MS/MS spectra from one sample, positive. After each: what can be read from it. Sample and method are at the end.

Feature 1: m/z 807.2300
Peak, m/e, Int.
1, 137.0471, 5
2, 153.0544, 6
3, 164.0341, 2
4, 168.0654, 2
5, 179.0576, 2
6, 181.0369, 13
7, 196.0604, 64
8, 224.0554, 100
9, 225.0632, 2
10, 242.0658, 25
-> The ion is C32H43N2O22+. Likely class: Organooxygen compounds. RT = 2.1 min.
Peak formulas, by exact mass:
  153.0544 C8H9O3+
  181.0369 C8H7NO4+•
  196.0604 C9H10NO4+
  224.0554 C10H10NO5+
  242.0658 C10H12NO6+
Ranked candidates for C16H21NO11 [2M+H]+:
  COc1ccc2c(c1OC)OC(OC1OC(CO)C(O)C(O)C1O)C(=O)N2O, p=30%
  not listed, p=70%

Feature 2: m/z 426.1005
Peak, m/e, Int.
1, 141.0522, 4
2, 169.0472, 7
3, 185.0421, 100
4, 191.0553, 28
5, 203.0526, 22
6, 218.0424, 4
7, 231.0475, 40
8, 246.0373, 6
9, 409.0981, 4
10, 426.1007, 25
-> C16H21NNaO11+; most likely C16H21NO11 as [M+Na]+. No structure assigned. Likely class: Organooxygen compounds. RT = 2.1 min.
Peak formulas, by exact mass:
  169.0472 C6H10NaO4+
  185.0421 C6H10NaO5+
  191.0553 C7H11O6+
  203.0526 C6H12NaO6+
  218.0424 C9H9NNaO4+
  231.0475 C7H12NaO7+
  246.0373 C10H9NNaO5+
  426.1007 C16H21NNaO11+ (precursor)
Ranked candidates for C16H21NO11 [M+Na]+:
  COc1ccc2c(c1OC)OC(OC1OC(CO)C(O)C(O)C1O)C(=O)N2O, p=46%
  COc1ccc2c(c1)OC(O)(C1(O)C(O)OC(CO)C(O)C1O)C(=O)N2OC, p=5%
  COc1cc2c(cc1OC)N(O)C(=O)C(OC1OC(CO)C(O)C(O)C1O)O2 (in silico), p=4%
  COc1c(CO)ccc2c1OC(OC1OC(CO)C(O)C(O)C1O)C(=O)N2O, p=4%
  not listed, p=41%

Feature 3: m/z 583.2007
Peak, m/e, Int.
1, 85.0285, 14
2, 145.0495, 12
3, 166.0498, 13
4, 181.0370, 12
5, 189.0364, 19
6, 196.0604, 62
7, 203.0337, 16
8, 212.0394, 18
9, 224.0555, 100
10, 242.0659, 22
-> C22H35N2O16+; most likely C22H31NO16 as [M+NH4]+. No structure assigned. RT = 2.1 min.
Peak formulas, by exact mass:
  85.0285 C4H5O2+
  145.0495 C6H9O4+
  166.0498 C8H8NO3+
  181.0370 C8H7NO4+•
  189.0364 C2H9N2O8+
  196.0604 C9H10NO4+
  203.0337 C11H7O4+
  212.0394 C5H10NO8+
  224.0555 C10H10NO5+
  242.0659 C10H12NO6+

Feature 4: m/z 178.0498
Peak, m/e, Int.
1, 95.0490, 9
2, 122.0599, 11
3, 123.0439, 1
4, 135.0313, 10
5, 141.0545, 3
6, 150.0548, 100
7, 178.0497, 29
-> C9H8NO3+; most likely C9H7NO3 as [M+H]+. No structure assigned. RT = 2.1 min.
Peak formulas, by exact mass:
  95.0490 C6H7O+
  122.0599 C7H8NO+
  135.0313 C7H5NO2+•
  150.0548 C8H8NO2+
  178.0497 C9H8NO3+ (precursor)
Ranked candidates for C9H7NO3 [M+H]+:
  5-Methoxyisatin, COc1ccc2c(c1)C(=O)C(=O)N2, p=18%
  not listed, p=82%

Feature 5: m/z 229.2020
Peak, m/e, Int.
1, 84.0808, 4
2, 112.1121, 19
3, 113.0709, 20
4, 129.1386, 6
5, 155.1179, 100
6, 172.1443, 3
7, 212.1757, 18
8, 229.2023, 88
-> The ion is C11H25N4O+. RT = 2.2 min.
Peak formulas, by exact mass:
  112.1121 C7H14N+
  113.0709 C5H9N2O+
  129.1386 C7H17N2+
  155.1179 C8H15N2O+
  212.1757 C11H22N3O+
  229.2023 C11H25N4O+ (precursor)

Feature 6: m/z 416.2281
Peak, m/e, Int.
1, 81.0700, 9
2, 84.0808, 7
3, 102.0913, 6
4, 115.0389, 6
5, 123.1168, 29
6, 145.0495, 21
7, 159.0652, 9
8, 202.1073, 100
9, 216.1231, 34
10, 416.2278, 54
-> C20H34NO8+; most likely C20H33NO8 as [M+H]+. No structure assigned. RT = 2.2 min.
Peak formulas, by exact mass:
  81.0700 C6H9+
  84.0808 C5H10N+
  102.0913 C5H12NO+
  115.0389 C5H7O3+
  123.1168 C9H15+
  145.0495 C6H9O4+
  159.0652 C7H11O4+
  202.1073 C9H16NO4+
  216.1231 C10H18NO4+
  416.2278 C20H34NO8+ (precursor)
Ranked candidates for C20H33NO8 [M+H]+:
  COC(=O)CCC(=O)OC1CC(C)(C)N(CCOC(=O)CCC(=O)O)C(C)(C)C1 (in silico), p=21%
  not listed, p=79%

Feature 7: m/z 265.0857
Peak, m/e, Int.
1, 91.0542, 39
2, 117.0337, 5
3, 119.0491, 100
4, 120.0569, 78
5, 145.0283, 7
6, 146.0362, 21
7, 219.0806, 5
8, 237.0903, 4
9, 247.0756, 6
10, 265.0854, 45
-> The ion is C17H13O3+. RT = 2.2 min.
Peak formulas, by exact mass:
  91.0542 C7H7+
  117.0337 C8H5O+
  119.0491 C8H7O+
  120.0569 C8H8O+•
  145.0283 C9H5O2+
  146.0362 C9H6O2+•
  219.0806 C16H11O+
  237.0903 C16H13O2+
  247.0756 C17H11O2+
  265.0854 C17H13O3+ (precursor)

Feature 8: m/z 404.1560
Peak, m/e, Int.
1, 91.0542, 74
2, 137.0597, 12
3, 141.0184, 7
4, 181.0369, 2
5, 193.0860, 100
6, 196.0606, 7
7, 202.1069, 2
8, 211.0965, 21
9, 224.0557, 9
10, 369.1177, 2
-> C17H26NO10+; most likely C17H22O10 as [M+NH4]+. No structure assigned. Likely class: Organooxygen compounds. RT = 2.3 min.
Peak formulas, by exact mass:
  91.0542 C7H7+
  137.0597 C8H9O2+
  141.0184 C6H5O4+
  193.0860 C11H13O3+
  196.0606 C9H10NO4+
  211.0965 C11H15O4+
  224.0557 C10H10NO5+
Ranked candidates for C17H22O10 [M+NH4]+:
  O=C(Cc1ccccc1)OCC(CO)OC1OC(C(=O)O)C(O)C(O)C1O (in silico), p=7%
  O=C(Cc1ccccc1)OCC(O)COC1OC(C(=O)O)C(O)C(O)C1O (in silico), p=4%
  not listed, p=89%

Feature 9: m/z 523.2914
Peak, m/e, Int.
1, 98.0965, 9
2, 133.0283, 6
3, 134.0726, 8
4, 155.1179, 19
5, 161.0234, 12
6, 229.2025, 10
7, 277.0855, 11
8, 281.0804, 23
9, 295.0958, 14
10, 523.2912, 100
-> C29H39N4O5+; most likely C29H38N4O5 as [M+H]+. No structure assigned. RT = 2.3 min.
Peak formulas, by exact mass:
  98.0965 C6H12N+
  133.0283 C8H5O2+
  134.0726 C9H10O+•
  155.1179 C8H15N2O+
  161.0234 C9H5O3+
  229.2025 C11H25N4O+
  277.0855 C18H13O3+
  281.0804 C17H13O4+
  295.0958 C18H15O4+
  523.2912 C29H39N4O5+ (precursor)
Ranked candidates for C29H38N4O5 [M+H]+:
  Ephedradine B, COc1cc(C2Oc3ccc4cc3C2C(=O)N2CCCCNCCCNC4CC(O)=NCCC2)ccc1O, p=11%
  COc1cc2cc3c1OC(c1ccc(O)cc1)C3C(=O)N1CCCCNCCCNC2CC(=O)NCCC1, p=6%
  COc1ccc(C2Oc3c(O)cc4cc3C2C(=O)N2CCCCNCCCNC4CC(=O)NCCC2)cc1 (in silico), p=5%
  not listed, p=78%

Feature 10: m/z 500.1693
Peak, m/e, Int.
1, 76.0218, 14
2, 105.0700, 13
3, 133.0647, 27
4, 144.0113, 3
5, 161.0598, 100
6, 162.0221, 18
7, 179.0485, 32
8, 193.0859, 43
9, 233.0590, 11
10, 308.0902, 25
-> C21H30N3O9S+; most likely C21H29N3O9S as [M+H]+. No structure assigned. Likely class: Carboxylic acids and derivatives. RT = 2.3 min.
Peak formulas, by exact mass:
  76.0218 C2H6NS+
  105.0700 C8H9+
  133.0647 C9H9O+
  161.0598 C10H9O2+
  162.0221 C5H8NO3S+
  193.0859 C11H13O3+
Ranked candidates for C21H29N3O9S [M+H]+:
  S-sinapylglutathione, COc1cc(C=CCSCC(NC(=O)CCC(N)C(=O)O)C(=O)NCC(=O)O)cc(OC)c1O, p=43%
  sinapyl-glutathione, COc1cc(C=CCNC(CCC(=O)NC(CS)C(=O)NCC(=O)O)C(=O)O)cc(OC)c1O, p=6%
  not listed, p=51%

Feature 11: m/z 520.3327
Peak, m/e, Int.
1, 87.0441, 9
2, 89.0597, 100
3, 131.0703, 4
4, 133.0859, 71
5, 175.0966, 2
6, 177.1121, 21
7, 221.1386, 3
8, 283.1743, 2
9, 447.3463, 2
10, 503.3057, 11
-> undecaethylene glycol, C22H46O12, [M+NH4]+, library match (level 2). SMILES OCCOCCOCCOCCOCCOCCOCCOCCOCCOCCOCCO. Class: Organooxygen compounds. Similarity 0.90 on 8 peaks. RT = 2.3 min.
Peak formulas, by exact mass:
  87.0441 C4H7O2+
  89.0597 C4H9O2+ (piece *CCOCCO)
  131.0703 C6H11O3+
  133.0859 C6H13O3+ (piece *CCOCCOCCO)
  175.0966 C8H15O4+
  177.1121 C8H17O4+ (piece *CCOCCOCCOCCO)
  221.1386 C10H21O5+ (piece *CCOCCOCCOCCOCCO)
  503.3057 C22H47O12+

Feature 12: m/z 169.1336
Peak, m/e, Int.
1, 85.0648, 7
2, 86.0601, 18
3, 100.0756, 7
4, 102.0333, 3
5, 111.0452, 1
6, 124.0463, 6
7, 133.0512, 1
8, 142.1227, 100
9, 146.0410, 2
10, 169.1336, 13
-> C9H17N2O+; most likely C9H16N2O as [M+H]+. No structure assigned. RT = 2.4 min.
Peak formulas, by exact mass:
  85.0648 C5H9O+
  86.0601 C4H8NO+
  100.0756 C5H10NO+
  142.1227 C8H16NO+
  169.1336 C9H17N2O+ (precursor)
Ranked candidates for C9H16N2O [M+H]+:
  4-butylmorpholine-3-carbonitrile, CCCCN1CCOCC1C#N, p=16%
  not listed, p=84%

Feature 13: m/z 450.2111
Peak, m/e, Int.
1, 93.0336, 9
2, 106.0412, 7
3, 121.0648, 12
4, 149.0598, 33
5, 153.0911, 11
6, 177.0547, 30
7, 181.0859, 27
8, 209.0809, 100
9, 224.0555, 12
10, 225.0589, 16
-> C23H32NO8+; most likely C23H28O8 as [M+NH4]+. No structure assigned. RT = 2.4 min.
Peak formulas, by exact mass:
  93.0336 C6H5O+
  121.0648 C8H9O+
  149.0598 C9H9O2+
  153.0911 C9H13O2+
  177.0547 C10H9O3+
  181.0859 C10H13O3+
  209.0809 C11H13O4+
  224.0555 C10H10NO5+

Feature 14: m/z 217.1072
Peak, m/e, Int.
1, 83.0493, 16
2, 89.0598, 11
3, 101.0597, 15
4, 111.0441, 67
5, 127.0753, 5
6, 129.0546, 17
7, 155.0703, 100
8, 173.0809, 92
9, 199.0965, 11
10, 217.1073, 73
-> The ion is C10H17O5+. RT = 2.4 min.
Peak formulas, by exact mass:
  83.0493 C5H7O+
  89.0598 C4H9O2+
  101.0597 C5H9O2+
  111.0441 C6H7O2+
  127.0753 C7H11O2+
  129.0546 C6H9O3+
  155.0703 C8H11O3+
  173.0809 C8H13O4+
  199.0965 C10H15O4+
  217.1073 C10H17O5+ (precursor)

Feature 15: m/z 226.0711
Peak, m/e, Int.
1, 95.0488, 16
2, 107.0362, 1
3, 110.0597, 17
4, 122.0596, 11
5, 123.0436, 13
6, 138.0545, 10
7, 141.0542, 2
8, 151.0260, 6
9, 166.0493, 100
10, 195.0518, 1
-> The ion is C10H12NO5+. RT = 2.4 min.
Peak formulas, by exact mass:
  95.0488 C6H7O+
  110.0597 C6H8NO+
  122.0596 C7H8NO+
  123.0436 C7H7O2+
  138.0545 C7H8NO2+
  166.0493 C8H8NO3+

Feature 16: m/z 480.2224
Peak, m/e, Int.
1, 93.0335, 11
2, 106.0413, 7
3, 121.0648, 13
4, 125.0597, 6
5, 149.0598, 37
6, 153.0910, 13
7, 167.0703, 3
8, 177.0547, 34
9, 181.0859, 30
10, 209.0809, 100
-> C24H34NO9+; most likely C24H30O9 as [M+NH4]+. No structure assigned. RT = 2.4 min.
Peak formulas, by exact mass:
  93.0335 C6H5O+
  121.0648 C8H9O+
  125.0597 C7H9O2+
  149.0598 C9H9O2+
  153.0910 C9H13O2+
  177.0547 C10H9O3+
  181.0859 C10H13O3+
  209.0809 C11H13O4+

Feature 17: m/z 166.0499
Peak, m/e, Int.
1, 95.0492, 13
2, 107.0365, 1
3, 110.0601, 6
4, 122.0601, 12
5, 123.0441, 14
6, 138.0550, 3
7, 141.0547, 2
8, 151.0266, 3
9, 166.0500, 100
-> [M+H]+ of C8H7NO3. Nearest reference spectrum Coixol, c1cc2[nH]c(=O)oc2cc1OC; the fit is partial, so an isomer is as likely. (Organoheterocyclic compounds / Benzoxazoles). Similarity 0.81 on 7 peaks. Possibly an in-source product of scan 15. RT = 2.4 min.
Peak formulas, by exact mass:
  95.0492 C6H7O+
  110.0601 C6H8NO+
  122.0601 C7H8NO+
  123.0441 C7H7O2+
  138.0550 C7H8NO2+
  151.0266 C7H5NO3+•
  166.0500 C8H8NO3+ (precursor)

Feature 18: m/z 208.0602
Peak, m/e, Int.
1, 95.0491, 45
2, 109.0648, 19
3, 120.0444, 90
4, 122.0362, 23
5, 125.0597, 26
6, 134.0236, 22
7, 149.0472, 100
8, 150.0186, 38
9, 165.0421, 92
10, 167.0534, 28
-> Best ion formula, uncertain: C10H10NO4+. RT = 2.4 min.
Peak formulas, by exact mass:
  95.0491 C6H7O+
  109.0648 C7H9O+
  120.0444 C7H6NO+
  122.0362 C7H6O2+•
  125.0597 C7H9O2+
  134.0236 C7H4NO2+
  149.0472 C8H7NO2+•
  150.0186 C7H4NO3+
  165.0421 C8H7NO3+•

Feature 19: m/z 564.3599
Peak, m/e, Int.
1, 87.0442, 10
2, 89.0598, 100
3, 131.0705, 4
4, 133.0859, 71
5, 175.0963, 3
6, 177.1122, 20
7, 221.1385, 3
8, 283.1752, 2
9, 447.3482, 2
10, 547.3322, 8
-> Putatively dodecaethylene glycol (C24H50O13, [M+NH4]+): OCCOCCOCCOCCOCCOCCOCCOCCOCCOCCOCCOCCO. Belongs to Organic oxygen compounds > Organooxygen compounds. RT = 2.4 min.
Peak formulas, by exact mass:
  87.0442 C4H7O2+
  89.0598 C4H9O2+ (piece *CCOCCO)
  131.0705 C6H11O3+
  133.0859 C6H13O3+ (piece *CCOCCOCCO)
  175.0963 C8H15O4+
  177.1122 C8H17O4+ (piece *CCOCCOCCOCCO)
  221.1385 C10H21O5+ (piece *CCOCCOCCOCCOCCO)
  547.3322 C24H51O13+

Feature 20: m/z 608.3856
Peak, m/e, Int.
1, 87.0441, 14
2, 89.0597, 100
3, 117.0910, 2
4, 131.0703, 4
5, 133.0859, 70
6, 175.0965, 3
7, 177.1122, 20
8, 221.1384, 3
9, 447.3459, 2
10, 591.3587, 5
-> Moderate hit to HO-PEG13-OH, OCCOCCOCCOCCOCCOCCOCCOCCOCCOCCOCCOCCOCCO; C26H54O14 as [M+NH4]+. The formula is firmer than the structure. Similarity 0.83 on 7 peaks. RT = 2.5 min.
Peak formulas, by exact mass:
  87.0441 C4H7O2+
  89.0597 C4H9O2+
  117.0910 C6H13O2+
  133.0859 C6H13O3+
  177.1122 C8H17O4+
  221.1384 C10H21O5+

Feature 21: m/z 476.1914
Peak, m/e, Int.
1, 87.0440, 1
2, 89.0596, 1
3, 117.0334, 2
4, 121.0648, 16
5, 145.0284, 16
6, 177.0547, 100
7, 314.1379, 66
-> C24H30NO9+; most likely C24H29NO9 as [M+H]+. No structure assigned. Likely class: Organooxygen compounds. RT = 2.5 min.
Peak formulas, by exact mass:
  121.0648 C8H9O+
  145.0284 C9H5O2+
  177.0547 C10H9O3+
  314.1379 C18H20NO4+
Ranked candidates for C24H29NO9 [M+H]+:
  COc1cc(C=CC(=O)NCCc2ccc(O)cc2)ccc1OC1OC(CO)C(O)C(O)C1O, p=47%
  N-feruloyl tyramine-4-O-glucoside, COc1cc(C=CC(=O)NCCc2ccc(OC3OC(CO)C(O)C(O)C3O)cc2)ccc1O, p=30%
  not listed, p=23%

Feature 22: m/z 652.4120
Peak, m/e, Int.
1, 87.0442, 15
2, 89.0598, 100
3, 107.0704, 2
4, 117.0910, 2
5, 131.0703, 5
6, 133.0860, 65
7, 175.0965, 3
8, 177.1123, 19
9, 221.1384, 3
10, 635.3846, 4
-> [M+NH4]+ of C28H58O15. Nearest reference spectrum HO-PEG14-OH, C(COCCOCCOCCOCCOCCOCCOCCOCCO)OCCOCCOCCOCCOCCO; the fit is partial, so an isomer is as likely. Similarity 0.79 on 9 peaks. RT = 2.6 min.
Peak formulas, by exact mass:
  87.0442 C4H7O2+
  89.0598 C4H9O2+
  117.0910 C6H13O2+
  131.0703 C6H11O3+
  133.0860 C6H13O3+
  175.0965 C8H15O4+
  177.1123 C8H17O4+
  221.1384 C10H21O5+

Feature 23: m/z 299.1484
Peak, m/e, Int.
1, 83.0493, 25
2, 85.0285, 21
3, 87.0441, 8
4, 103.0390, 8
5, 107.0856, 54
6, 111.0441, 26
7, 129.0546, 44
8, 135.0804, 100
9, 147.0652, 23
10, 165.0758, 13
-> C15H23O6+; most likely C15H22O6 as [M+H]+. No structure assigned. RT = 2.6 min.
Peak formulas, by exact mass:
  83.0493 C5H7O+
  85.0285 C4H5O2+
  87.0441 C4H7O2+
  103.0390 C4H7O3+
  107.0856 C8H11+
  111.0441 C6H7O2+
  129.0546 C6H9O3+
  135.0804 C9H11O+
  147.0652 C6H11O4+
  165.0758 C6H13O5+
Ranked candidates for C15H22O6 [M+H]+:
  Cc1ccc(C2OCC(O)C(C(O)C(O)CO)O2)cc1C, p=17%
  Cc1ccc(C2OC(CO)C(O)C(C(O)CO)O2)cc1C, p=8%
  Cc1ccc(C2OCC(O)C(C(O)C(O)CO)O2)c(C)c1, p=6%
  not listed, p=69%

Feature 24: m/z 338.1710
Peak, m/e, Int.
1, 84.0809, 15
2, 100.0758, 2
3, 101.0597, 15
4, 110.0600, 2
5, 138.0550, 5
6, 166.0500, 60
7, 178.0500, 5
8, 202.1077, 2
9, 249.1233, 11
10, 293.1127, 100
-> The ion is C16H24N3O5+. RT = 2.8 min.
Peak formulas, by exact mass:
  84.0809 C5H10N+
  101.0597 C5H9O2+
  138.0550 C7H8NO2+
  166.0500 C8H8NO3+
  178.0500 C9H8NO3+
  249.1233 C13H17N2O3+
  293.1127 C14H17N2O5+

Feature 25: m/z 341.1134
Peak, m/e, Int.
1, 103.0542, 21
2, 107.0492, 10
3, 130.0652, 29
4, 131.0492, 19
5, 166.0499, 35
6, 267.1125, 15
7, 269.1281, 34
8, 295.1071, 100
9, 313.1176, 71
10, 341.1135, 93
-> Best ion formula, uncertain: C18H17N2O5+. RT = 3.0 min.
Peak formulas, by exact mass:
  103.0542 C8H7+
  107.0492 C7H7O+
  130.0652 C9H8N+
  131.0492 C9H7O+
  166.0499 C8H8NO3+
  267.1125 C16H15N2O2+
  269.1281 C16H17N2O2+
  295.1071 C17H15N2O3+
  313.1176 C17H17N2O4+
  341.1135 C18H17N2O5+ (precursor)

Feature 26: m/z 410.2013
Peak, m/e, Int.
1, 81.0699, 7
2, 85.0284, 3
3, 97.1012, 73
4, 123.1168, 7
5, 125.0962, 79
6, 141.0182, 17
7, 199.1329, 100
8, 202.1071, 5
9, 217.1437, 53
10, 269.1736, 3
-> C17H32NO10+; most likely C17H28O10 as [M+NH4]+. No structure assigned. RT = 3.0 min.
Peak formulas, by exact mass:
  81.0699 C6H9+
  97.1012 C7H13+
  123.1168 C9H15+
  125.0962 C8H13O+
  141.0182 C6H5O4+
  199.1329 C11H19O3+
  202.1071 C9H16NO4+
  217.1437 C11H21O4+

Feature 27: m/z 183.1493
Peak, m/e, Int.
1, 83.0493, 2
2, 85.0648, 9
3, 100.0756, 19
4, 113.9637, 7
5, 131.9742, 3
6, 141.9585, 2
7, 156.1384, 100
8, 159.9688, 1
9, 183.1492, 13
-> C10H19N2O+; most likely C10H18N2O as [M+H]+. No structure assigned. RT = 3.0 min.
Peak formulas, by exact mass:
  85.0648 C5H9O+
  100.0756 C5H10NO+
  156.1384 C9H18NO+
  183.1492 C10H19N2O+ (precursor)

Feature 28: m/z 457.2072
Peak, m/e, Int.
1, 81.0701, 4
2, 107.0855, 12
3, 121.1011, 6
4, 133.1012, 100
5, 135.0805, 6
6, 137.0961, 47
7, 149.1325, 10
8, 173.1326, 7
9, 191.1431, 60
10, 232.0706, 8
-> The ion is C22H33O10+. Likely class: Fatty Acyls. RT = 3.0 min.
Peak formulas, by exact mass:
  107.0855 C8H11+
  121.1011 C9H13+
  133.1012 C10H13+
  135.0805 C9H11O+
  137.0961 C9H13O+
  149.1325 C11H17+
  173.1326 C13H17+
  191.1431 C13H19O+

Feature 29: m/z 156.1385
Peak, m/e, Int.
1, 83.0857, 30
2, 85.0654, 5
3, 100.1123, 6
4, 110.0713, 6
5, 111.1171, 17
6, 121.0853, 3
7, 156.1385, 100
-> C9H18NO+; most likely C9H17NO as [M+H]+. No structure assigned. RT = 3.0 min.
Peak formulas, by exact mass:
  83.0857 C6H11+
  85.0654 C5H9O+
  100.1123 C6H14N+
  111.1171 C8H15+
  156.1385 C9H18NO+ (precursor)

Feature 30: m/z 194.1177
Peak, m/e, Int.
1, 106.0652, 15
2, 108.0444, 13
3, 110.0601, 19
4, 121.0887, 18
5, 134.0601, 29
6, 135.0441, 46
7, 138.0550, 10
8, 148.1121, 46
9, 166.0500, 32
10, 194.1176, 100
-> C11H16NO2+; most likely C11H15NO2 as [M+H]+. No structure assigned. RT = 3.1 min.
Peak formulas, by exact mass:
  106.0652 C7H8N+
  108.0444 C6H6NO+
  110.0601 C6H8NO+
  121.0887 C8H11N+•
  134.0601 C8H8NO+
  135.0441 C8H7O2+
  138.0550 C7H8NO2+
  148.1121 C10H14N+
  194.1176 C11H16NO2+ (precursor)

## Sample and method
Source: Zea mays
Acquired on: Q-Exactive
Preparation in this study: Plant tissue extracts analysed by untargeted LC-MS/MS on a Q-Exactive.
Treatment: uninoculated control
Material: root
Time: time point T4
Dataset: Corn Time Laps II
